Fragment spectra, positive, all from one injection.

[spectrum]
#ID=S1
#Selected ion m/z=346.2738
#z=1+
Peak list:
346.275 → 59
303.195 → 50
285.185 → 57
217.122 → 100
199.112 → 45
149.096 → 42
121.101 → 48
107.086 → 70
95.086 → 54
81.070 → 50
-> Ion formula C22H36NO2+; adduct and structure open. Elutes at 7.2 min.
Peak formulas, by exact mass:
- 81.070: C6H9+
- 95.086: C7H11+
- 107.086: C8H11+
- 149.096: C10H13O+ loss of C12H23NO
- 217.122: C14H17O2+ loss of C8H19N
- 346.275: precursor

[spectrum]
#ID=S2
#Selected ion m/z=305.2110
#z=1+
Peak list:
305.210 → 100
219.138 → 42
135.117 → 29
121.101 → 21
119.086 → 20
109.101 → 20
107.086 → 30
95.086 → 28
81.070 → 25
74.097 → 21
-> Ion formula C19H29O3+; adduct and structure open. Elutes at 7.2 min.
Peak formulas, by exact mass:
- 81.070: C6H9+
- 95.086: C7H11+
- 107.086: C8H11+ loss of C11H18O3
- 109.101: C8H13+ loss of C11H16O3
- 119.086: C9H11+ loss of C10H18O3
- 219.138: C14H19O2+ loss of C5H10O
- 305.210: precursor

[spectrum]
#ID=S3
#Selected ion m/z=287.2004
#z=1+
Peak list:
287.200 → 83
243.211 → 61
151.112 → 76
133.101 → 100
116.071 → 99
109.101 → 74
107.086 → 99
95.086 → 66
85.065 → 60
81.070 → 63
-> Ion formula C19H27O2+; adduct and structure open. Elutes at 7.2 min.
Peak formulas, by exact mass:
- 81.070: C6H9+
- 85.065: C5H9O+
- 95.086: C7H11+ loss of C12H16O2
- 107.086: C8H11+ loss of C11H16O2
- 109.101: C8H13+ loss of C11H14O2
- 151.112: C10H15O+ loss of C9H12O
- 243.211: C18H27+ loss of CO2
- 287.200: precursor

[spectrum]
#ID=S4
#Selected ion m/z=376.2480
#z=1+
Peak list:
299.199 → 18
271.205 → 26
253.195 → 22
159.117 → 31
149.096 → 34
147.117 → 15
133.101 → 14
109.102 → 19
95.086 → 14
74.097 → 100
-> Ion formula C22H34NO4+; adduct and structure open. Elutes at 7.2 min.
Peak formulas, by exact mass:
- 74.097: C4H12N+
- 95.086: C7H11+
- 109.102: C8H13+
- 149.096: C10H13O+
- 253.195: C19H25+ loss of C3H9NO4

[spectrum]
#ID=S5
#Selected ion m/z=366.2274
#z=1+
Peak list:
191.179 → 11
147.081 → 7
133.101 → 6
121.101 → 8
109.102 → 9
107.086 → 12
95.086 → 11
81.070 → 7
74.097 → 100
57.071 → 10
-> Ion formula C20H32NO5+; adduct and structure open. Elutes at 7.2 min.
Peak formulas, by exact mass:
- 57.071: C4H9+
- 81.070: C6H9+
- 95.086: C7H11+
- 107.086: C8H11+
- 109.102: C8H13+
- 147.081: C10H11O+
- 191.179: C14H23+ loss of C6H9NO5

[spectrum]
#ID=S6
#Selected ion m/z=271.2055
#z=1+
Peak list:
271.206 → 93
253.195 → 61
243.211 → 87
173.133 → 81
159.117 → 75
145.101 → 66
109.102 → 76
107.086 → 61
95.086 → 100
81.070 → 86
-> Ion formula C19H27O+; adduct and structure open. Class: Steroids and steroid derivatives. Elutes at 7.2 min.
Peak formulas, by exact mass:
- 81.070: C6H9+ loss of C13H18O
- 95.086: C7H11+ loss of C12H16O
- 107.086: C8H11+ loss of C11H16O
- 109.102: C8H13+ loss of C11H14O
- 243.211: C18H27+ loss of CO
- 253.195: C19H25+ loss of H2O
- 271.206: precursor

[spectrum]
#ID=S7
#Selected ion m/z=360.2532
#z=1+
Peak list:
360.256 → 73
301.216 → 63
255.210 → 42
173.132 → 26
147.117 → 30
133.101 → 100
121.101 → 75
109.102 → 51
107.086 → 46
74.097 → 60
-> Level 3: C20H30O3 | [M+CH3CN+H]+ | C=CC1(C)C=C2C(O)CC3C(C)(C(=O)O)CCCC3(C)C2CC1 or isomer. Class: Prenol lipids. Elutes at 7.2 min.
Peak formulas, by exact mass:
- 107.086: C8H11+
- 109.102: C8H13+
- 255.210: C19H27+ loss of C3H7NO3
- 301.216: C20H29O2+ loss of C2H5NO
- 360.256: precursor

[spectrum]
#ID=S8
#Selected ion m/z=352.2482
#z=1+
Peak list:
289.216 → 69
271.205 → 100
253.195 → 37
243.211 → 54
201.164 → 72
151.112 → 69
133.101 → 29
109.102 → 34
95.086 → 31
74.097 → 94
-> Ion formula C20H34NO4+; adduct and structure open. Elutes at 7.2 min.
Peak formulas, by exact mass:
- 95.086: C7H11+
- 109.102: C8H13+
- 151.112: C10H15O+
- 201.164: C15H21+ loss of C5H13NO4
- 243.211: C18H27+ loss of C2H7NO4
- 253.195: C19H25+ loss of CH9NO4
- 271.205: C19H27O+ loss of CH7NO3
- 289.216: C19H29O2+ loss of CH5NO2

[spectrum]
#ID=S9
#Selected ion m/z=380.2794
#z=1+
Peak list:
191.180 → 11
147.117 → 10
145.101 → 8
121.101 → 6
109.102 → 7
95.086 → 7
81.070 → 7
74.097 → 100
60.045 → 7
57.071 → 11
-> Ion formula C22H38NO4+; adduct and structure open. Elutes at 7.2 min.
Peak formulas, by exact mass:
- 57.071: C4H9+
- 60.045: C2H6NO+
- 74.097: C4H12N+
- 81.070: C6H9+
- 95.086: C7H11+
- 109.102: C8H13+
- 191.180: C14H23+ loss of C8H15NO4

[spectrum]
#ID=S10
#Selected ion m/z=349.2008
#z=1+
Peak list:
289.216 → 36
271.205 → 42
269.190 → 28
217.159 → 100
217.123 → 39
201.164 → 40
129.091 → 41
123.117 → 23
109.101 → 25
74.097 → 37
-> C20H29O5+; most likely C20H28O5 as [M+H]+. No structure assigned. Elutes at 7.2 min.
Peak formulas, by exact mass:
- 109.101: C8H13+
- 129.091: C7H13O2+
- 201.164: C15H21+ loss of C5H8O5
- 217.123: C14H17O2+ loss of C6H12O3
- 217.159: C15H21O+ loss of C5H8O4
- 269.190: C19H25O+ loss of CH4O4
- 271.205: C19H27O+ loss of CH2O4

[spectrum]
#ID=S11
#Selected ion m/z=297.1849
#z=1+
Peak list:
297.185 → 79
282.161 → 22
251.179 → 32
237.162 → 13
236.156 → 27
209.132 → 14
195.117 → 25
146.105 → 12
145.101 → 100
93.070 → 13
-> Ion formula C20H25O2+; adduct and structure open. Class: Prenol lipids. Elutes at 7.2 min.
Peak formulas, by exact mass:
- 93.070: C7H9+
- 195.117: C15H15+ loss of C5H10O2
- 209.132: C16H17+ loss of C4H8O2
- 236.156: C18H20+•
- 251.179: C19H23+ loss of CH2O2
- 282.161: C19H22O2+•
- 297.185: precursor

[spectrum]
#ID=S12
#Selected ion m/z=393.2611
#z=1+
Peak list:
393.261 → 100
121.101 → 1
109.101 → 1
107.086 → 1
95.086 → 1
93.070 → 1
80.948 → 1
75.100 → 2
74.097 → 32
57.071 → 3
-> Not annotated. Elutes at 7.2 min.

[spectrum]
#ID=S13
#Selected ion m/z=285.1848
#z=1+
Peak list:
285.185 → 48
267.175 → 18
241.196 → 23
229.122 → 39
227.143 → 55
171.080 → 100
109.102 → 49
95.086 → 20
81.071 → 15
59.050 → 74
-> Ion formula C19H25O2+; adduct and structure open. Elutes at 7.3 min.
Peak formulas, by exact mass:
- 59.050: C3H7O+
- 81.071: C6H9+
- 95.086: C7H11+ loss of C12H14O2
- 109.102: C8H13+ loss of C11H12O2
- 171.080: C12H11O+ loss of C7H14O
- 227.143: C16H19O+ loss of C3H6O
- 229.122: C15H17O2+ loss of C4H8
- 241.196: C18H25+ loss of CO2
- 267.175: C19H23O+ loss of H2O
- 285.185: precursor

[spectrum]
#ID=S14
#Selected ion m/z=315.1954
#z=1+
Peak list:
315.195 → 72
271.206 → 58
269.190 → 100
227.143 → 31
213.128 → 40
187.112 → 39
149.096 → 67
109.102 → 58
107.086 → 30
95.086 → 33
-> Ion formula C20H27O3+; adduct and structure open. Elutes at 7.3 min.
Peak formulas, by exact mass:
- 95.086: C7H11+
- 107.086: C8H11+
- 109.102: C8H13+
- 149.096: C10H13O+ loss of C10H14O2
- 187.112: C13H15O+ loss of C7H12O2
- 213.128: C15H17O+ loss of C5H10O2
- 227.143: C16H19O+ loss of C4H8O2
- 269.190: C19H25O+ loss of CH2O2
- 271.206: C19H27O+ loss of CO2
- 315.195: precursor

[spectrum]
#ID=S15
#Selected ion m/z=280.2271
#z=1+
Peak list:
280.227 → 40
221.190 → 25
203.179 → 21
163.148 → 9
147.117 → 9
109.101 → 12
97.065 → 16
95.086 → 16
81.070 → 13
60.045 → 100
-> Ion formula C17H30NO2+; adduct and structure open. Elutes at 7.3 min.
Peak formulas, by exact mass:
- 60.045: C2H6NO+
- 81.070: C6H9+ loss of C11H21NO2
- 95.086: C7H11+ loss of C10H19NO2
- 97.065: C6H9O+ loss of C11H21NO
- 109.101: C8H13+ loss of C9H17NO2
- 163.148: C12H19+ loss of C5H11NO2
- 203.179: C15H23+ loss of C2H7NO2
- 221.190: C15H25O+ loss of C2H5NO
- 280.227: precursor

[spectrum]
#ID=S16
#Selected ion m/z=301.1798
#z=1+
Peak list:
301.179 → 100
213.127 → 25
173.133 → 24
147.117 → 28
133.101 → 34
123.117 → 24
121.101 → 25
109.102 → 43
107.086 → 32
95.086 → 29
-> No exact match. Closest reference: 9-hydroxy-1,4a-dimethyl-7-propan-2-yl-2,3,4,9,10,10a-hexahydrophenanthrene-1-carboxylic acid, CC(C)c1ccc2c(c1)C(O)CC1C(C)(C(=O)O)CCCC21C ([M+H]+ 317.2111), shifted by -16.0313 (-CH4). Ion C19H25O3+, neutral C19H24O3. The scaffold is a hypothesis. Elutes at 7.3 min.
Peak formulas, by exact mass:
- 95.086: C7H11+
- 107.086: C8H11+ loss of C11H14O3
- 109.102: C8H13+ loss of C11H12O3
- 213.127: C15H17O+ loss of C4H8O2
- 301.179: precursor

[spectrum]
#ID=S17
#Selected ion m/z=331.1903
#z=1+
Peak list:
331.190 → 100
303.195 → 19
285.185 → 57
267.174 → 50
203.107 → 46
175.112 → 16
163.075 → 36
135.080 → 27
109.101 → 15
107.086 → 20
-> C20H27O4+; most likely C20H26O4 as [M+H]+. No structure assigned. Elutes at 7.3 min.
Peak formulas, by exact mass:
- 107.086: C8H11+
- 109.101: C8H13+
- 135.080: C9H11O+ loss of C11H16O3
- 163.075: C10H11O2+ loss of C10H16O2
- 175.112: C12H15O+ loss of C8H12O3
- 203.107: C13H15O2+ loss of C7H12O2
- 267.174: C19H23O+ loss of CH2O2 + H2O
- 285.185: C19H25O2+ loss of CH2O2
- 303.195: C19H27O3+ loss of CO
- 331.190: precursor
Structure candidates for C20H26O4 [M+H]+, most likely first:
- C=C1C(=O)C23CCC4C(C)(C(=O)O)CCCC4(C)C2=CCC1(O)C3 (0.06)
- CC1(C(=O)O)CCCC2(C)C1CCC1(C)c3cocc3C(=O)CC12 (0.04)
- not listed (0.90)

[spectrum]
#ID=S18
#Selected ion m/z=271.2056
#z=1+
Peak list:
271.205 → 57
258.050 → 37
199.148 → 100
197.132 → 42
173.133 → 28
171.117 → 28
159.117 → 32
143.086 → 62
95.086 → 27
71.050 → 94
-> Ion formula C19H27O+; adduct and structure open. Elutes at 7.3 min.
Peak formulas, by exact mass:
- 71.050: C4H7O+
- 95.086: C7H11+ loss of C12H16O
- 143.086: C11H11+ loss of C8H16O
- 171.117: C13H15+ loss of C6H12O
- 197.132: C15H17+ loss of C4H10O
- 199.148: C15H19+ loss of C4H8O
- 271.205: precursor

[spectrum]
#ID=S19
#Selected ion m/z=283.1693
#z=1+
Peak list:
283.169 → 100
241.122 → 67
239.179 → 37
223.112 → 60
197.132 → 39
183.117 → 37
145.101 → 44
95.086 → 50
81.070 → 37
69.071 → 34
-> Ion formula C19H23O2+; adduct and structure open. Elutes at 7.3 min.
Peak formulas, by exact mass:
- 69.071: C5H9+
- 81.070: C6H9+
- 95.086: C7H11+ loss of C12H12O2
- 183.117: C14H15+ loss of C5H8O2
- 197.132: C15H17+ loss of C4H6O2
- 223.112: C16H15O+ loss of C3H8O
- 239.179: C18H23+ loss of CO2
- 241.122: C16H17O2+ loss of C3H6
- 283.169: precursor

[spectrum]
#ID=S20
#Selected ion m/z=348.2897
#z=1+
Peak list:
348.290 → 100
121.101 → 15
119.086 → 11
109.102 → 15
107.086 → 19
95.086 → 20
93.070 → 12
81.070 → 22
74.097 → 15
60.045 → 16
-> Ion formula C22H38NO2+; adduct and structure open. Elutes at 7.3 min.
Peak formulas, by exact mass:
- 81.070: C6H9+
- 93.070: C7H9+
- 95.086: C7H11+
- 107.086: C8H11+
- 109.102: C8H13+
- 119.086: C9H11+
- 348.290: precursor

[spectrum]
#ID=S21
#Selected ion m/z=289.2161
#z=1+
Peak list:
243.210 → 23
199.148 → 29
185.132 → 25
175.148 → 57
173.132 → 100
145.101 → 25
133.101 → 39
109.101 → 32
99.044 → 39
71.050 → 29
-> Ion formula C19H29O2+; adduct and structure open. Elutes at 7.4 min.
Peak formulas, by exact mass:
- 71.050: C4H7O+
- 99.044: C5H7O2+ loss of C14H22
- 109.101: C8H13+ loss of C11H16O2
- 175.148: C13H19+ loss of C6H10O2
- 185.132: C14H17+ loss of C5H12O2
- 199.148: C15H19+ loss of C4H10O2
- 243.210: C18H27+ loss of CH2O2

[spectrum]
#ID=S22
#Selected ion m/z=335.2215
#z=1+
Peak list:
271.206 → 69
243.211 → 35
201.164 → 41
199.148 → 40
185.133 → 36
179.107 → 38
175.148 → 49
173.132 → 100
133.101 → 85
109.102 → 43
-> C20H31O4+; most likely C20H30O4 as [M+H]+. No structure assigned. Elutes at 7.4 min.
Peak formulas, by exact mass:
- 109.102: C8H13+
- 175.148: C13H19+ loss of C7H12O4
- 179.107: C11H15O2+ loss of C9H16O2
- 185.133: C14H17+ loss of C6H14O4
- 199.148: C15H19+ loss of C5H12O4
- 201.164: C15H21+ loss of C5H10O4
- 243.211: C18H27+ loss of C2H4O4
- 271.206: C19H27O+ loss of CH2O2 + H2O

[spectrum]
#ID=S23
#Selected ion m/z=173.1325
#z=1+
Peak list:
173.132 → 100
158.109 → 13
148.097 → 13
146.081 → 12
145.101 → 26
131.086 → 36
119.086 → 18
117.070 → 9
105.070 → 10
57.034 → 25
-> Ion formula C13H17+; adduct and structure open. Elutes at 7.4 min.
Peak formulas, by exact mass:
- 105.070: C8H9+ loss of C5H8
- 117.070: C9H9+ loss of C4H8
- 119.086: C9H11+ loss of C4H6
- 158.109: C12H14+•

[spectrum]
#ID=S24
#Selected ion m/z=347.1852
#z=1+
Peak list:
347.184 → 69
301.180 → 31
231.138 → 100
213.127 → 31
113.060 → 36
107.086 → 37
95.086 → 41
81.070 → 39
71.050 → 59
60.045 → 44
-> Ion formula C20H27O5+; adduct and structure open. Elutes at 7.4 min.
Peak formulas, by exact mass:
- 71.050: C4H7O+
- 81.070: C6H9+
- 95.086: C7H11+
- 107.086: C8H11+
- 113.060: C6H9O2+
- 213.127: C15H17O+ loss of C5H10O4
- 231.138: C15H19O2+ loss of C5H8O3
- 301.180: C19H25O3+ loss of CH2O2
- 347.184: precursor

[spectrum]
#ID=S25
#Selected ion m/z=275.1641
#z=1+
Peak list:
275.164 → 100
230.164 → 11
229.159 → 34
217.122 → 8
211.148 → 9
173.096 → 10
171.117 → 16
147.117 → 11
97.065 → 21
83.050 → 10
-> Ion formula C17H23O3+; adduct and structure open. Elutes at 7.4 min.
Peak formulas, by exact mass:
- 83.050: C5H7O+ loss of C12H16O2
- 97.065: C6H9O+ loss of C11H14O2
- 171.117: C13H15+ loss of C4H8O3
- 173.096: C12H13O+ loss of C5H10O2
- 211.148: C16H19+ loss of CH2O2 + H2O
- 217.122: C14H17O2+ loss of C3H6O
- 229.159: C16H21O+ loss of CH2O2
- 275.164: precursor

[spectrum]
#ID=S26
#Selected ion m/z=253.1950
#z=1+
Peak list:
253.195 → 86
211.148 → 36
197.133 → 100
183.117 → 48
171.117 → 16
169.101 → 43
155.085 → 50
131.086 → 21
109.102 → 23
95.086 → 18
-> Ion formula C19H25+; adduct and structure open. Elutes at 7.4 min.
Peak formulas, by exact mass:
- 95.086: C7H11+ loss of C12H14
- 109.102: C8H13+ loss of C11H12
- 155.085: C12H11+ loss of C7H14
- 169.101: C13H13+ loss of C6H12
- 171.117: C13H15+ loss of C6H10
- 183.117: C14H15+ loss of C5H10
- 197.133: C15H17+ loss of C4H8
- 211.148: C16H19+ loss of C3H6
- 253.195: precursor

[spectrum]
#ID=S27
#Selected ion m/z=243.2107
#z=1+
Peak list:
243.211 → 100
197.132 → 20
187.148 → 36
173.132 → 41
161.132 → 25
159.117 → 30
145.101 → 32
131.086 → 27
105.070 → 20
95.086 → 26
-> Ion formula C18H27+; adduct and structure open. Elutes at 7.4 min.
Peak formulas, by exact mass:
- 95.086: C7H11+ loss of C11H16
- 105.070: C8H9+ loss of C10H18
- 161.132: C12H17+ loss of C6H10
- 187.148: C14H19+ loss of C4H8
- 243.211: precursor
Structure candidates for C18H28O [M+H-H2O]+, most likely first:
- CCC=CCC=CCC=CC=CC(O)CC=CCC (in silico) (0.04)
- CCC=CCC=CC=CC(O)CC=CCC=CCC (in silico) (0.03)
- CCC=CCC=CCC=CCC=CC=CC(O)CC (in silico) (0.03)
- not listed (0.90)

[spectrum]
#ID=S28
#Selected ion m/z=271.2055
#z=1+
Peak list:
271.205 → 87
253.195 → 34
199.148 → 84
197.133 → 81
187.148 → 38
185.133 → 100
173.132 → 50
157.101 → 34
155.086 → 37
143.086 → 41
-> Ion formula C19H27O+; adduct and structure open. Elutes at 7.4 min.
Peak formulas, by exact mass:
- 143.086: C11H11+ loss of C8H16O
- 155.086: C12H11+ loss of C7H16O
- 157.101: C12H13+ loss of C7H14O
- 185.133: C14H17+ loss of C5H10O
- 187.148: C14H19+ loss of C5H8O
- 197.133: C15H17+ loss of C4H10O
- 199.148: C15H19+ loss of C4H8O
- 253.195: C19H25+ loss of H2O
- 271.205: precursor

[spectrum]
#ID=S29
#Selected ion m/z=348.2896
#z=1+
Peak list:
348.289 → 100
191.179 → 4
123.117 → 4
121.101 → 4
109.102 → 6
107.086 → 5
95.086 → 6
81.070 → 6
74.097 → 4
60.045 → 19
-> Ion formula C22H38NO2+; adduct and structure open. Elutes at 7.4 min.
Peak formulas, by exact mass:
- 60.045: C2H6NO+
- 74.097: C4H12N+
- 81.070: C6H9+
- 95.086: C7H11+
- 107.086: C8H11+
- 109.102: C8H13+
- 191.179: C14H23+ loss of C8H15NO2
- 348.289: precursor

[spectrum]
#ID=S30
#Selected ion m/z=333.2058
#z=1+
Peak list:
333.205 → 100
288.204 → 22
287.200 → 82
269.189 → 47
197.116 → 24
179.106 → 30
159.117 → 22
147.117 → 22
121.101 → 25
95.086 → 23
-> C20H29O4+; most likely C20H28O4 as [M+H]+. No structure assigned. Elutes at 7.4 min.
Peak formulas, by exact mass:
- 95.086: C7H11+
- 179.106: C11H15O2+ loss of C9H14O2
- 287.200: C19H27O2+ loss of CH2O2
- 333.205: precursor

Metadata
Source given for the study: environmental samples
Instrument: Q Exactive HF
Preparation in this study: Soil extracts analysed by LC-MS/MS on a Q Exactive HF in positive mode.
Method: positive mode LC-MS/MS, Q Exactive HF
Setting: forest
Material: forest soil
Title: Tuebingen Forest Soil Meta-Metabolome
